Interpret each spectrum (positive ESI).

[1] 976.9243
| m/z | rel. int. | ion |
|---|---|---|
| 677.641 | 999 | C44H85O4+ |
| 703.657 | 771 | C46H87O4+ |
| 577.517 | 682 | C37H69O4+ |
| 591.531 | 451 | C38H71O4+ |
| 689.646 | 256 |  |
| 563.501 | 242 | C36H67O4+ |
| 675.620 | 131 |  |
| 95.085 | 119 | C7H11+ |
| 83.085 | 111 | C6H11+ |
| 691.652 | 106 |  |
| 605.546 | 97 | C39H73O4+ |
| 663.621 | 91 |  |
| 81.069 | 72 | C6H9+ |
| 97.101 | 58 | C7H13+ |
| 621.125 | 54 |  |
| 85.101 | 49 | C6H13+ |
| 71.921 | 40 |  |
Level 3: TG 59:1 | C62H118O6 | [M+NH4]+.

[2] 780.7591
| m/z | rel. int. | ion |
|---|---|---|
| 369.350 | 999 | C27H45+ |
| 161.132 | 136 | C12H17+ |
| 147.116 | 117 | C11H15+ |
| 135.116 | 70 | C10H15+ |
| 369.306 | 54 |  |
| 71.085 | 52 |  |
| 257.227 | 44 |  |
| 175.148 | 44 | C13H19+ |
| 259.239 | 44 |  |
| 243.209 | 40 |  |
| 369.994 | 38 |  |
| 775.478 | 38 |  |
| 514.565 | 36 |  |
| 282.907 | 35 |  |
| 265.152 | 34 |  |
| 233.226 | 33 | C17H29+ |
| 264.032 | 32 |  |
| 123.116 | 30 | C9H15+ |
Level 3: C53H94O2 | [M+NH4]+ | CE 26:1 or isomer. Belongs to cholesteryl ester. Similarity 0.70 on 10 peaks.

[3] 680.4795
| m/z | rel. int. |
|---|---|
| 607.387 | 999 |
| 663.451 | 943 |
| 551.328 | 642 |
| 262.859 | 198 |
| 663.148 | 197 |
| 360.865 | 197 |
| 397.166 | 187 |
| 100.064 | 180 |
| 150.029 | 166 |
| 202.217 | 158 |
Not annotated.

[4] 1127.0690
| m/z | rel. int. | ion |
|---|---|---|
| 827.781 | 999 | C55H103O4+ |
| 631.563 | 411 | C41H75O4+ |
| 715.661 | 296 |  |
| 799.751 | 267 | C53H99O4+ |
| 735.155 | 207 |  |
| 78.079 | 170 |  |
Likely formula C73H136O6 ([M+NH4]+, ion C73H140NO6+). Likely class: Glycerolipids. Estimated probability 0.97.

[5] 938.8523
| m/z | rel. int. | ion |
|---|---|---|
| 591.570 | 999 | C39H75O3+ |
| 639.569 | 490 | C43H75O3+ |
| 85.101 | 406 | C6H13+ |
| 651.532 | 352 |  |
| 71.085 | 263 | C5H11+ |
| 591.664 | 250 |  |
| 775.271 | 223 |  |
| 155.809 | 212 |  |
| 170.949 | 203 |  |
| 83.086 | 175 | C6H11+ |
The ion is C61H112NO5+. Likely class: Glycerolipids. Estimated probability 0.95.

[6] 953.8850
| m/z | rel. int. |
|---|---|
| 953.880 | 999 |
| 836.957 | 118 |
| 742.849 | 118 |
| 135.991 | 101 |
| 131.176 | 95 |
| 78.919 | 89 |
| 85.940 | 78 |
No confident match or formula.

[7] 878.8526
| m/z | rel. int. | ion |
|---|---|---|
| 605.586 | 999 | C40H77O3+ |
| 71.085 | 369 | C5H11+ |
| 579.571 | 319 | C38H75O3+ |
| 85.101 | 307 | C6H13+ |
| 591.571 | 222 | C39H75O3+ |
| 565.553 | 207 | C37H73O3+ |
| 577.518 | 93 |  |
| 99.116 | 79 | C7H15+ |
| 551.534 | 68 |  |
| 97.101 | 60 | C7H13+ |
| 593.580 | 50 |  |
| 83.085 | 46 | C6H11+ |
| 69.070 | 40 |  |
| 111.117 | 38 |  |
| 113.132 | 37 |  |
| 619.589 | 34 |  |
| 81.070 | 32 |  |
| 95.085 | 32 |  |
Likely formula C56H108O5 ([M+NH4]+, ion C56H112NO5+). Likely class: Glycerolipids. Estimated probability 0.92.

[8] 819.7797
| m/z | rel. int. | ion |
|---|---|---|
| 563.538 | 999 | C37H71O3+ |
| 71.085 | 459 | C5H11+ |
| 57.070 | 393 | C4H9+ |
| 85.101 | 386 | C6H13+ |
| 537.522 | 338 | C35H69O3+ |
| 57.034 | 227 | C3H5O+ |
| 97.101 | 170 | C7H13+ |
| 577.513 | 132 |  |
| 521.927 | 132 |  |
| 519.154 | 117 |  |
| 177.787 | 112 |  |
| 409.683 | 112 |  |
| 215.081 | 107 |  |
| 396.985 | 104 |  |
| 206.075 | 102 |  |
| 332.143 | 94 |  |
| 95.085 | 93 | C7H11+ |
| 72.053 | 88 |  |
Likely formula C53H102O5 ([M+H]+, ion C53H103O5+). Likely class: Glycerolipids. Estimated probability 0.91.

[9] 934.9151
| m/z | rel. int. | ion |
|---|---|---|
| 647.630 | 999 | C43H83O3+ |
| 661.648 | 638 | C44H85O3+ |
| 565.519 | 245 | C36H69O4+ |
| 97.101 | 240 | C7H13+ |
| 85.101 | 191 | C6H13+ |
| 83.085 | 145 | C6H11+ |
| 277.130 | 118 |  |
| 794.375 | 112 |  |
| 592.586 | 111 |  |
| 551.537 | 107 | C36H71O3+ |
| 111.117 | 99 | C8H15+ |
| 206.897 | 98 |  |
| 139.150 | 96 |  |
| 156.803 | 89 |  |
| 163.031 | 86 |  |
| 119.968 | 86 |  |
| 70.068 | 79 |  |
Tentative composition C60H120NO5+.

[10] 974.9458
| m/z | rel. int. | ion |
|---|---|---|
| 675.663 | 999 | C45H87O3+ |
| 701.678 | 713 | C47H89O3+ |
| 71.085 | 313 | C5H11+ |
| 85.101 | 282 | C6H13+ |
| 647.633 | 225 | C43H83O3+ |
| 83.085 | 200 | C6H11+ |
| 97.101 | 191 | C7H13+ |
| 111.116 | 180 | C8H15+ |
| 563.538 | 133 | C37H71O3+ |
| 703.693 | 131 | C47H91O3+ |
| 673.645 | 115 | C45H85O3+ |
| 95.086 | 90 | C7H11+ |
| 603.532 | 89 |  |
| 605.548 | 88 | C39H73O4+ |
| 577.516 | 82 | C37H69O4+ |
| 687.622 | 81 |  |
| 591.567 | 75 | C39H75O3+ |
| 689.642 | 74 | C45H85O4+ |
Tentative composition C63H124NO5+.

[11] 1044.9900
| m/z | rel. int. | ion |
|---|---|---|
| 745.701 | 999 | C49H93O4+ |
| 771.712 | 436 |  |
| 631.562 | 293 | C41H75O4+ |
| 577.518 | 231 | C37H69O4+ |
| 603.532 | 186 | C39H71O4+ |
| 448.364 | 141 |  |
| 409.323 | 124 |  |
| 210.151 | 118 |  |
Tentative composition C67H130NO6+.

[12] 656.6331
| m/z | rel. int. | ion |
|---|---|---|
| 369.349 | 999 | C27H45+ |
| 556.321 | 198 |  |
| 346.070 | 174 |  |
| 285.956 | 170 |  |
| 291.318 | 156 |  |
| 184.175 | 150 |  |
| 59.000 | 122 |  |
Fragments are those of a cholesteryl ester. Mass fits CE 17:0, C44H78O2, as [M+NH4]+.

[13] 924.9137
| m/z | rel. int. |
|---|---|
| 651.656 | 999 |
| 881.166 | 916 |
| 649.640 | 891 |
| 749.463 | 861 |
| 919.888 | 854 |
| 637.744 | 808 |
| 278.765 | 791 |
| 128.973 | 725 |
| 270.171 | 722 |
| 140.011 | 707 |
Not annotated.

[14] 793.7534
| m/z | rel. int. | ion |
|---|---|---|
| 59.061 | 999 | C2H7N2+ |
| 446.215 | 150 |  |
| 219.845 | 131 |  |
| 196.154 | 123 |  |
| 206.970 | 117 |  |
| 118.836 | 101 |  |
The ion is C53H97N2O2+. This ion alone may not settle the call. Estimated probability 0.92.

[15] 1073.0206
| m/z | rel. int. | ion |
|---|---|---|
| 773.735 | 999 | C51H97O4+ |
| 799.748 | 990 | C53H99O4+ |
| 577.515 | 610 |  |
| 605.550 | 608 | C39H73O4+ |
| 771.714 | 359 |  |
| 689.637 | 275 |  |
| 661.605 | 228 |  |
| 745.700 | 176 |  |
| 687.623 | 166 | C45H83O4+ |
| 659.590 | 129 |  |
| 95.086 | 124 | C7H11+ |
| 81.070 | 108 | C6H9+ |
| 1001.928 | 105 | C64H123NO6+• |
| 701.635 | 104 |  |
| 343.897 | 103 |  |
| 97.101 | 88 | C7H13+ |
| 197.971 | 85 |  |
| 372.428 | 81 |  |
Tentative composition C69H134NO6+.

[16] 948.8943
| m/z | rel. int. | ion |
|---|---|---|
| 675.626 | 999 | C44H83O4+ |
| 649.612 | 567 | C42H81O4+ |
| 661.606 | 497 |  |
| 551.498 | 378 |  |
| 565.512 | 365 |  |
| 647.589 | 362 |  |
| 689.635 | 248 |  |
| 593.547 | 198 | C38H73O4+ |
| 83.085 | 163 | C6H11+ |
| 577.514 | 156 |  |
| 619.562 | 148 | C40H75O4+ |
| 591.528 | 146 |  |
| 81.070 | 133 | C6H9+ |
| 635.590 | 117 |  |
| 563.499 | 117 |  |
| 109.100 | 111 | C8H13+ |
| 772.561 | 110 |  |
| 633.578 | 108 | C41H77O4+ |
Level 3: TG 57:1 | C60H114O6 | [M+NH4]+.

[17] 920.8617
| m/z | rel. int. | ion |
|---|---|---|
| 619.562 | 999 | C40H75O4+ |
| 621.575 | 908 |  |
| 647.590 | 726 |  |
| 605.544 | 683 |  |
| 633.577 | 614 | C41H77O4+ |
| 593.541 | 442 |  |
| 591.531 | 395 | C38H71O4+ |
| 607.565 | 349 | C39H75O4+ |
| 577.515 | 249 | C37H69O4+ |
| 533.038 | 197 |  |
| 499.090 | 193 |  |
| 276.178 | 185 |  |
| 192.920 | 178 |  |
| 390.737 | 173 |  |
| 86.048 | 172 |  |
| 192.966 | 168 |  |
| 97.013 | 156 | CH5O5+ |
| 77.018 | 149 |  |
Level 3: TG 55:1 | C58H110O6 | [M+NH4]+.

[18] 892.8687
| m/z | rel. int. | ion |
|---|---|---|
| 619.600 | 999 | C41H79O3+ |
| 593.585 | 472 | C39H77O3+ |
| 71.085 | 363 | C5H11+ |
| 85.101 | 330 | C6H13+ |
| 577.518 | 142 |  |
| 565.553 | 140 | C37H73O3+ |
| 591.569 | 97 | C39H75O3+ |
| 605.548 | 91 |  |
| 621.612 | 80 |  |
| 97.101 | 63 |  |
| 99.117 | 60 | C7H15+ |
| 83.085 | 51 |  |
| 619.498 | 44 |  |
| 551.500 | 43 | C35H67O4+ |
| 111.116 | 42 | C8H15+ |
| 95.085 | 42 | C7H11+ |
| 141.163 | 40 |  |
| 81.070 | 33 |  |
Tentative: TG O-54:1 (C57H110O5, [M+NH4]+). Belongs to ether triacylglycerol. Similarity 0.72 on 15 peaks.

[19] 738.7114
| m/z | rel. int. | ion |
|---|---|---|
| 369.349 | 999 | C27H45+ |
| 149.131 | 136 |  |
| 306.333 | 131 |  |
| 103.002 | 109 |  |
| 185.069 | 105 |  |
Fragments are those of a cholesteryl ester. Mass fits CE 23:1, C50H88O2, as [M+NH4]+. Double-bond position and branching are not determined.

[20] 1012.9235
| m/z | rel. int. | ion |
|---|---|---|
| 713.643 | 999 | C47H85O4+ |
| 603.533 | 458 | C39H71O4+ |
| 685.608 | 199 | C45H81O4+ |
| 657.565 | 127 | C42H75NO4+• |
| 715.646 | 125 |  |
| 629.543 | 124 |  |
| 685.151 | 117 |  |
| 739.967 | 111 |  |
| 589.405 | 110 |  |
| 631.557 | 105 |  |
| 441.234 | 94 |  |
| 442.787 | 90 |  |
| 234.922 | 84 |  |
| 116.944 | 83 |  |
| 81.070 | 82 | C6H9+ |
| 97.101 | 74 | C7H13+ |
| 76.885 | 74 |  |
Level 3: TG 62:4 | C65H118O6 | [M+NH4]+. Sum composition; the individual chains are not resolved.

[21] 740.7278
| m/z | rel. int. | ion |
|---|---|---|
| 369.351 | 999 | C27H45+ |
| 135.116 | 239 | C10H15+ |
| 650.926 | 184 |  |
| 556.670 | 177 |  |
| 339.656 | 163 |  |
| 103.080 | 154 |  |
| 87.911 | 150 |  |
| 59.905 | 148 |  |
| 55.925 | 122 |  |
cholesteryl ester; CE 23:0; C50H90O2; [M+NH4]+.

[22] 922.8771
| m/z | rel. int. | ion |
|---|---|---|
| 649.609 | 999 | C42H81O4+ |
| 663.627 | 693 | C43H83O4+ |
| 537.486 | 623 | C34H65O4+ |
| 891.873 | 393 |  |
| 593.549 | 383 | C38H73O4+ |
| 621.573 | 369 |  |
Lipid: TG 55:0 (C58H112O6, [M+NH4]+).

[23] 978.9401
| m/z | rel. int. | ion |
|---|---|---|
| 705.675 | 999 | C46H89O4+ |
| 691.652 | 618 |  |
| 677.639 | 528 | C44H85O4+ |
| 565.513 | 522 |  |
| 593.546 | 252 | C38H73O4+ |
| 579.529 | 240 |  |
| 420.701 | 225 |  |
| 823.703 | 217 |  |
| 526.400 | 191 |  |
| 111.886 | 147 |  |
| 88.871 | 142 |  |
Level 3: TG 59:0 | C62H120O6 | [M+NH4]+.

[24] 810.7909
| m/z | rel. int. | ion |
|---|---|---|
| 537.522 | 999 | C35H69O3+ |
| 71.085 | 247 | C5H11+ |
| 85.101 | 185 | C6H13+ |
| 57.070 | 172 |  |
| 551.502 | 164 |  |
| 57.034 | 99 |  |
| 565.553 | 56 | C37H73O3+ |
| 99.116 | 35 | C7H15+ |
| 239.236 | 22 | C16H31O+ |
| 113.132 | 21 | C8H17+ |
| 523.472 | 21 |  |
| 281.282 | 17 | C19H37O+ |
| 127.148 | 13 | C9H19+ |
| 95.085 | 12 | C7H11+ |
| 141.163 | 11 | C10H21+ |
| 155.179 | 10 | C11H23+ |
C51H100O5, seen as [M+NH4]+: TG O-48:0. Compound class: ether triacylglycerol. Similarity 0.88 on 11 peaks.

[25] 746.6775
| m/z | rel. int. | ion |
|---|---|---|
| 369.350 | 999 | C27H45+ |
| 164.841 | 239 |  |
| 438.734 | 238 |  |
| 212.023 | 226 |  |
| 148.045 | 224 |  |
| 411.278 | 215 |  |
Lipid: CE 24:4 (C51H84O2, [M+NH4]+).

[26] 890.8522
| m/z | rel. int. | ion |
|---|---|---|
| 617.585 | 999 | C41H77O3+ |
| 591.569 | 644 | C39H75O3+ |
| 563.537 | 363 | C37H71O3+ |
| 97.101 | 276 | C7H13+ |
| 83.085 | 230 | C6H11+ |
| 605.547 | 178 | C39H73O4+ |
| 71.085 | 162 | C5H11+ |
| 111.116 | 157 | C8H15+ |
| 577.516 | 146 | C37H69O4+ |
| 69.070 | 146 | C5H9+ |
| 85.101 | 136 | C6H13+ |
| 95.085 | 118 | C7H11+ |
| 81.070 | 80 | C6H9+ |
| 109.101 | 79 | C8H13+ |
| 619.599 | 72 | C41H79O3+ |
| 125.132 | 59 | C9H17+ |
| 123.116 | 51 | C9H15+ |
| 645.612 | 51 |  |
Tentative composition C57H112NO5+.

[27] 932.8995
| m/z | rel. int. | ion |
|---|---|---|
| 659.631 | 999 | C44H83O3+ |
| 633.616 | 786 | C42H81O3+ |
| 83.085 | 440 | C6H11+ |
| 69.070 | 327 | C5H9+ |
| 97.101 | 278 | C7H13+ |
| 475.506 | 225 |  |
| 81.070 | 219 | C6H9+ |
| 704.082 | 215 |  |
| 563.503 | 211 | C36H67O4+ |
| 645.616 | 201 | C43H81O3+ |
| 316.237 | 193 |  |
| 123.117 | 190 | C9H15+ |
| 95.086 | 184 | C7H11+ |
| 111.117 | 151 | C8H15+ |
| 64.915 | 134 |  |
Likely formula C60H114O5 ([M+NH4]+, ion C60H118NO5+). Likely class: Glycerolipids. Estimated probability 0.98.

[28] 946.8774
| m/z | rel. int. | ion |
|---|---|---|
| 647.593 | 999 | C42H79O4+ |
| 645.576 | 566 |  |
| 619.565 | 477 | C40H75O4+ |
| 673.609 | 381 | C44H81O4+ |
| 661.612 | 321 | C43H81O4+ |
| 659.590 | 288 |  |
| 633.579 | 270 | C41H77O4+ |
| 591.535 | 221 | C38H71O4+ |
| 605.548 | 219 | C39H73O4+ |
| 577.520 | 162 |  |
| 95.085 | 153 | C7H11+ |
| 293.283 | 134 | C20H37O+ |
| 81.070 | 125 | C6H9+ |
| 70.887 | 115 |  |
| 121.101 | 112 | C9H13+ |
[M+NH4]+ of TG 57:2, C60H112O6 (rule-based lipid annotation).

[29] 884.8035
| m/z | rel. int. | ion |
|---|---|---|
| 599.500 | 999 | C37H68NaO4+ |
| 313.273 | 704 | C19H37O3+ |
| 600.503 | 409 |  |
| 627.529 | 306 | C39H72NaO4+ |
| 578.524 | 279 |  |
| 790.345 | 215 |  |
| 628.529 | 215 |  |
| 836.681 | 204 |  |
| 352.260 | 176 |  |
| 602.518 | 176 |  |
| 274.741 | 166 |  |
| 263.792 | 143 |  |
| 81.070 | 125 | C6H9+ |
The ion is C55H107NNaO5+. This ion alone may not settle the call. Estimated probability 0.96.

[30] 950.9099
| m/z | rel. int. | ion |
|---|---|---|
| 677.639 | 999 | C44H85O4+ |
| 663.624 | 836 | C43H83O4+ |
| 565.517 | 576 | C36H69O4+ |
| 398.227 | 344 |  |
| 617.566 | 327 |  |
| 109.101 | 287 | C8H13+ |
| 250.016 | 278 |  |
triacylglycerol; TG 57:0; C60H116O6; [M+NH4]+. Only the total of carbons and double bonds is known.

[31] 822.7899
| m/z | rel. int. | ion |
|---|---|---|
| 549.524 | 999 | C36H69O3+ |
| 71.085 | 410 | C5H11+ |
| 57.070 | 301 | C4H9+ |
| 551.536 | 295 | C36H71O3+ |
| 537.523 | 270 | C35H69O3+ |
| 85.101 | 234 | C6H13+ |
| 523.504 | 221 |  |
| 57.034 | 178 | C3H5O+ |
| 563.517 | 174 |  |
| 382.882 | 76 |  |
| 577.549 | 70 |  |
| 99.116 | 65 | C7H15+ |
| 323.891 | 51 |  |
| 269.029 | 50 |  |
Likely formula C52H100O5 ([M+NH4]+, ion C52H104NO5+). Likely class: Glycerolipids. Estimated probability 0.91.

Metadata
Organism: Homo sapiens
Mass spectrometer: Thermo Q Exactive Orbitrap
Study design: Lipidomics of CWR22res prostate cancer cells comparing empty-vector control with THEM6 overexpression. Part of a study of how THEM6 shapes lipid remodelling, especially ether lipids, in castration-resistant prostate cancer. Each line was run in three biological replicates with three injection sets.
Material: prostate cancer cells
Strain: CWR22res
Genotype: empty vector control
Extract: butanol-methanol 1:1
Sample metadata: condition: CWR22res_EV
Project: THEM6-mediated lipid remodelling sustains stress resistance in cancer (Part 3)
